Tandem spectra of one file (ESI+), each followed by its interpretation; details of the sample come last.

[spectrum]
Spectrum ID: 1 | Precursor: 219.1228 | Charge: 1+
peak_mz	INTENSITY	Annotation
67.0543	6	C5H7+
79.0541	11	C6H7+
81.0699	12	C6H9+
90.9476	5
95.0854	23	C7H11+
105.0699	19	C8H9+
113.9634	3
123.0805	100	C8H11O+ (C2H8O4 lost)
133.0649	6	C9H9O+ (CH10O4 lost)
136.9536	4
141.0909	4
151.0753	100	C9H11O2+ (CH8O3 lost)
169.0852	3
177.9556	4
183.1018	24	C10H15O3+ (2 H2O lost)
187.0962	4	C9H15O4+ (CH4O lost)
-> Likely formula C10H18O5 ([M+H]+, ion C10H19O5+). Class: Hydroxy acids and derivatives. Estimated probability 1.00. Retention 4.2 min.

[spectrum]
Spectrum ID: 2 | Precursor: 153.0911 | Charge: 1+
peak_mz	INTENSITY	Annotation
57.0337	6	C3H5O+ (C6H8O lost)
93.0698	100	C7H9+ (C2H4O2 lost)
95.0492	4	C6H7O+ (C3H6O lost)
107.0854	4	C8H11+ (CH2O2 lost)
111.0804	44	C7H11O+ (C2H2O lost)
135.0804	9	C9H11O+ (H2O lost)
153.0910	45	precursor
-> Ion formula C9H13O2+; adduct and structure open. Estimated probability 1.00. Retention 4.0 min.

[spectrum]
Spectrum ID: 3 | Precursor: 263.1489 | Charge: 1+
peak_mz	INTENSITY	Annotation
67.0542	5	C5H7+
79.0541	17	C6H7+
81.0698	26	C6H9+
95.0855	49	C7H11+
105.0698	14	C8H9+
123.0804	100	C8H11O+
141.0909	15	C8H13O2+
151.0754	29	C9H11O2+
169.0860	15	C9H13O3+ (C3H10O3 lost)
187.0964	37	C9H15O4+ (C3H8O2 lost)
227.1275	43	C12H19O4+ (2 H2O lost)
-> Likely formula C12H22O6 ([M+H]+, ion C12H23O6+). Estimated probability 0.99. Retention 4.0 min.

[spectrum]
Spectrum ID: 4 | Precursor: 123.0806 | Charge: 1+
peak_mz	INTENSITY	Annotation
67.0542	38	C5H7+ (C3H4O lost)
79.0545	18	C6H7+ (C2H4O lost)
81.0700	13	C6H9+ (C2H2O lost)
95.0494	28	C6H7O+ (C2H4 lost)
95.0854	33	C7H11+ (CO lost)
96.0444	12
109.9442	6
123.0808	100	precursor
-> Ion formula C8H11O+; adduct and structure open. Possibly formed in the source. Estimated probability 1.00. Retention 4.2 min.

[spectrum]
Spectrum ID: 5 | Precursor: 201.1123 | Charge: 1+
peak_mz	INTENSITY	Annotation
55.9346	13
56.9424	9
67.0542	5	C5H7+
72.9370	9
74.9527	12
79.0542	14	C6H7+
81.0696	14	C6H9+
90.9476	44
95.0855	32	C7H11+
105.0698	24	C8H9+ (C2H8O4 lost)
108.9582	12
113.9639	14
118.9426	20
118.9673	12
123.0804	100	C8H11O+ (C2H6O3 lost)
128.9507	4
131.9744	14
133.0647	5	C9H9O+ (CH8O3 lost)
136.9533	34
146.9613	6
147.9630	6
151.0755	77	C9H11O2+ (CH6O2 lost)
154.9645	5
155.9746	6
159.9693	15
177.9559	12
177.9805	10
195.9663	25
-> Ion formula C10H17O4+; adduct and structure open. Possibly formed in the source. Estimated probability 0.99. Retention 4.2 min.

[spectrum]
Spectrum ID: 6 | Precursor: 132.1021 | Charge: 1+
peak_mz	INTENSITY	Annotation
69.0699	3
72.0444	11	C3H6NO+ (C3H8O lost)
86.0964	100	C5H12N+ (CH2O2 lost)
88.0042	24
89.0019	13
97.0096	24
98.0072	13
115.9641	6
117.9595	3
-> Likely formula C6H13NO2 ([M+H]+, ion C6H14NO2+). Class: Carboxylic acids and derivatives. Estimated probability 0.99. Retention 4.2 min.
Structure candidates for C6H13NO2 [M+H]+, most likely first: Leucine, CC(C)CC(N)C(=O)O (13%) | Isoleucine, CCC(C)C(N)C(=O)O (6%) | Norleucine, CCCCC(N)C(=O)O (4%) | other (77%)

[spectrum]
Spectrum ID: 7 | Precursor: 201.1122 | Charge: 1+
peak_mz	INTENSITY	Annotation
67.0543	6	C5H7+
79.0542	11	C6H7+
81.0699	11	C6H9+
90.9477	9
95.0855	32	C7H11+
105.0699	21	C8H9+ (C2H8O4 lost)
123.0805	100	C8H11O+ (C2H6O3 lost)
133.0648	5	C9H9O+ (CH8O3 lost)
136.9532	6
151.0754	72	C9H11O2+ (CH6O2 lost)
183.1016	6	C10H15O3+ (H2O lost)
195.9665	4
-> Ion formula C10H17O4+; adduct and structure open. Estimated probability 1.00. Retention 4.1 min.

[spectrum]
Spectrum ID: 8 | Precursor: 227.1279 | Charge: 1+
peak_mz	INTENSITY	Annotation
55.0180	3
67.0543	9	C5H7+
79.0542	26	C6H7+
81.0698	46	C6H9+
93.0697	3	C7H9+
95.0855	65	C7H11+
105.0699	20	C8H9+
109.1009	5	C8H13+
123.0804	100	C8H11O+
141.0909	19	C8H13O2+ (C4H6O2 lost)
151.0754	26	C9H11O2+ (C3H8O2 lost)
169.0857	5	C9H13O3+ (C3H6O lost)
173.0963	3
187.0962	13
191.1065	8
209.1174	5	C12H17O3+ (H2O lost)
227.1275	41	precursor
-> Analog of Cantharidin (CC12C(=O)OC(=O)C1(C)C1CCC2O1); mass difference +30.0470, +C2H6. Formula C12H18O4, [M+H]+. Treat the relationship as a lead only. Possibly an in-source product of scan 3. Retention 4.0 min.

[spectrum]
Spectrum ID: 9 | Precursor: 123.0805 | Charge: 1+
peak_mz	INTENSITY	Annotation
67.0542	40	C5H7+ (C3H4O lost)
70.8773	6
79.0542	55	C6H7+ (C2H4O lost)
80.0497	9
81.0698	37	C6H9+ (C2H2O lost)
88.0231	6
95.0494	28	C6H7O+ (C2H4 lost)
95.0854	49	C7H11+ (CO lost)
97.8663	6
105.0701	16	C8H9+ (H2O lost)
112.1414	5
113.9963	6
123.0808	100	precursor
-> Ion formula C8H11O+; adduct and structure open. Estimated probability 1.00. Retention 4.0 min.

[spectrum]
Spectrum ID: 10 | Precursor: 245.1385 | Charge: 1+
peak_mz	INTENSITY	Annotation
55.0181	4
67.0543	7	C5H7+
70.0652	8
79.0542	20	C6H7+
81.0698	34	C6H9+
95.0855	57	C7H11+
101.0232	4
105.0698	19	C8H9+
120.0807	6
123.0804	100	C8H11O+
141.0909	15	C8H13O2+
151.0753	32	C9H11O2+ (C3H10O3 lost)
169.0859	15	C9H13O3+ (C3H8O2 lost)
187.0965	31	C9H15O4+ (C3H6O lost)
227.1275	36	C12H19O4+ (H2O lost)
-> Ion formula C12H21O5+; adduct and structure open. This ion alone may not settle the call. Estimated probability 0.98. Retention 4.0 min.

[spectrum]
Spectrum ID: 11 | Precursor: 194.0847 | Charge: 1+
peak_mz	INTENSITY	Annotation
72.0444	93	C3H6NO+
88.0215	20	C3H6NS+
89.0596	8	C4H9O2+
106.0321	31	C3H8NOS+ (C4H8O2 lost)
132.0478	100	C5H10NOS+ (C2H6O2 lost)
-> Likely formula C7H15NO3S ([M+H]+, ion C7H16NO3S+). Estimated probability 0.94. Retention 4.1 min.
Structure candidates for C7H15NO3S [M+H]+, most likely first: CN(C)C(=S)OCCOCCO (in silico) (10%) | CC(OCCO)SC(=O)N(C)C (in silico) (3%) | other (87%)

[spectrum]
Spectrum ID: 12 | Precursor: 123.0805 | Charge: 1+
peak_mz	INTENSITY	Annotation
54.0462	1
55.0181	2	C3H3O+ (C5H8 lost)
55.0543	3	C4H7+ (C4H4O lost)
60.9279	1
62.0892	1
67.0543	21	C5H7+ (C3H4O lost)
79.0178	2	C5H3O+ (C3H8 lost)
79.0543	11	C6H7+ (C2H4O lost)
81.0699	10	C6H9+ (C2H2O lost)
93.0698	5	C7H9+ (CH2O lost)
95.0491	12	C6H7O+ (C2H4 lost)
95.0855	27	C7H11+ (CO lost)
96.0443	3
105.0699	5	C8H9+ (H2O lost)
112.0280	1
123.0805	100	precursor
-> Ion formula C8H11O+; adduct and structure open. Estimated probability 1.00. Retention 4.1 min.

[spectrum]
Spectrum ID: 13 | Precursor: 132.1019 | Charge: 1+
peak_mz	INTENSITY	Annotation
72.0443	100	C3H6NO+ (C3H8O lost)
86.0963	20	C5H12N+ (CH2O2 lost)
88.0041	4
97.0095	4
-> Likely formula C6H13NO2 ([M+H]+, ion C6H14NO2+). Class: Carboxylic acids and derivatives. Estimated probability 0.98. Retention 4.1 min.
Structure candidates for C6H13NO2 [M+H]+, most likely first: Leucine, CC(C)CC(N)C(=O)O (34%) | Isoleucine, CCC(C)C(N)C(=O)O (4%) | other (62%)

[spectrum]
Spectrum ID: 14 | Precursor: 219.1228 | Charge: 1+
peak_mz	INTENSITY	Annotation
67.0542	4
79.0541	8	C6H7+
81.0698	10	C6H9+
95.0855	25	C7H11+
105.0699	22	C8H9+
123.0804	92	C8H11O+ (C2H8O4 lost)
133.0647	5	C9H9O+ (CH10O4 lost)
151.0754	100	C9H11O2+ (CH8O3 lost)
169.0860	4	C9H13O3+ (CH6O2 lost)
183.1016	22	C10H15O3+ (2 H2O lost)
187.0965	5	C9H15O4+ (CH4O lost)
201.1119	4	C10H17O4+ (H2O lost)
-> Likely formula C10H18O5 ([M+H]+, ion C10H19O5+). Class: Hydroxy acids and derivatives. Estimated probability 1.00. Retention 4.1 min.

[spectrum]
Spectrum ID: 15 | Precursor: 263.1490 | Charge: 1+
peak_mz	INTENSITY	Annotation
67.0543	8	C5H7+
69.0699	34	C5H9+
71.0490	26	C4H7O+
85.0285	4
87.0804	37	C5H11O+
95.0490	13	C6H7O+
105.0910	49	C5H13O2+
113.0596	72	C6H9O2+
123.0440	17	C7H7O2+
141.0544	20	C7H9O3+
159.0652	100	C7H11O4+
227.1277	7	C12H19O4+ (2 H2O lost)
-> Likely formula C12H22O6 ([M+H]+, ion C12H23O6+). Class: Hydroxy acids and derivatives. Estimated probability 0.99. Retention 4.2 min.

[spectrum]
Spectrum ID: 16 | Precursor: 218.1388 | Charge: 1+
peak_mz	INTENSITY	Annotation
55.9345	10
67.0542	8	C5H7+
86.1109	5
91.0542	26	C7H7+
93.0700	9	C7H9+
95.0855	24	C7H11+
109.1013	18	C8H13+
119.0855	87	C9H11+ (CH9NO4 lost)
119.1101	6
128.9507	10
137.0961	98	C9H13O+ (CH7NO3 lost)
147.0803	23	C10H11O+ (H9NO3 lost)
153.9373	10
155.1064	18	C9H15O2+ (CH5NO2 lost)
165.0911	27	C10H13O2+ (2 H2O + NH3 lost)
174.1211	7
176.9720	18
183.1018	26	C10H15O3+ (H2O + NH3 lost)
194.9821	15
201.1123	100	C10H17O4+ (NH3 lost)
-> Ion formula C10H20NO4+; adduct and structure open. Estimated probability 1.00. Retention 4.2 min.

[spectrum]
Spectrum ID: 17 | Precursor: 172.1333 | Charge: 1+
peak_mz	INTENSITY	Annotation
55.0545	10	C4H7+
59.0493	6	C3H7O+
67.0543	82	C5H7+
69.0699	3
71.0491	3
81.0698	9	C6H9+ (C3H9NO2 lost)
83.0855	8	C6H11+ (C3H7NO2 lost)
85.0646	3
89.9398	4
95.0856	8	C7H11+ (C2H7NO2 lost)
107.9505	4
109.1012	100	C8H13+ (CH5NO2 lost)
111.0804	4	C7H11O+ (C2H7NO lost)
119.0856	7	C9H11+ (2 H2O + NH3 lost)
137.0961	5	C9H13O+ (H2O + NH3 lost)
148.9769	12
155.1066	9	C9H15O2+ (NH3 lost)
-> Likely formula C9H14O2 ([M+NH4]+, ion C9H18NO2+). Estimated probability 0.81. Retention 4.2 min.

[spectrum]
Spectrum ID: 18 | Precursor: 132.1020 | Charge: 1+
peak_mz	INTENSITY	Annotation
72.0443	36	C3H6NO+ (C3H8O lost)
86.0963	100	C5H12N+ (CH2O2 lost)
88.0042	20
89.0018	12
97.0095	24
98.0071	13
115.9640	5
132.1019	3	precursor
-> Likely formula C6H13NO2 ([M+H]+, ion C6H14NO2+). Class: Carboxylic acids and derivatives. Estimated probability 0.99. Retention 4.1 min.
Structure candidates for C6H13NO2 [M+H]+, most likely first: Leucine, CC(C)CC(N)C(=O)O (34%) | Isoleucine, CCC(C)C(N)C(=O)O (4%) | other (62%)

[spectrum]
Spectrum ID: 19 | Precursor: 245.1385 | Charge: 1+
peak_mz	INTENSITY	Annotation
67.0543	8	C5H7+
69.0699	9	C5H9+
70.0651	18
71.0491	27	C4H7O+
79.0541	5	C6H7+
95.0491	14	C6H7O+
98.0601	5
113.0597	70	C6H9O2+
120.0807	18
123.0441	14	C7H7O2+
123.0806	3
141.0545	18	C7H9O3+
154.0737	7
159.0651	100	C7H11O4+ (C5H10O lost)
227.1276	6	C12H19O4+ (H2O lost)
-> The ion is best explained as C12H21O5+. Retention 4.1 min.

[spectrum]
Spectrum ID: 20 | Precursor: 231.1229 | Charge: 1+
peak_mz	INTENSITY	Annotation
55.0180	5	C3H3O+
67.0543	4	C5H7+
79.0541	5	C6H7+
81.0698	50	C6H9+
83.0490	7	C5H7O+
85.0283	7	C4H5O2+
85.0648	6	C5H9O+
87.0437	15	C4H7O2+
91.0543	12	C7H7+
91.0645	6
93.0701	4
99.0437	3
109.0647	56	C7H9O+
111.0442	29	C6H7O2+
113.0595	8	C6H9O2+
113.0710	8
115.0390	8	C5H7O3+
119.0486	4
127.0753	26	C7H11O2+
137.0597	100	C8H9O2+ (C3H10O3 lost)
155.0704	33	C8H11O3+ (C3H8O2 lost)
173.0808	66	C8H13O4+ (C3H6O lost)
203.1167	4
213.1121	37	C11H17O4+ (H2O lost)
231.1225	4	precursor
-> Likely formula C11H18O5 ([M+H]+, ion C11H19O5+). Estimated probability 0.70. Retention 4.2 min.

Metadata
Sample origin: Mus musculus
Mass spectrometer: Q Exactive
Study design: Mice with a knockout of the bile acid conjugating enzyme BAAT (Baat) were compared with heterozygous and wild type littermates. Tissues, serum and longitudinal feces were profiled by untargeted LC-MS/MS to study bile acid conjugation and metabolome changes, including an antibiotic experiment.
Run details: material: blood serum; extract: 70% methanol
Dataset: BAAT knockout mouse metabolome
Tags: Mouse, bile acid, BAAT
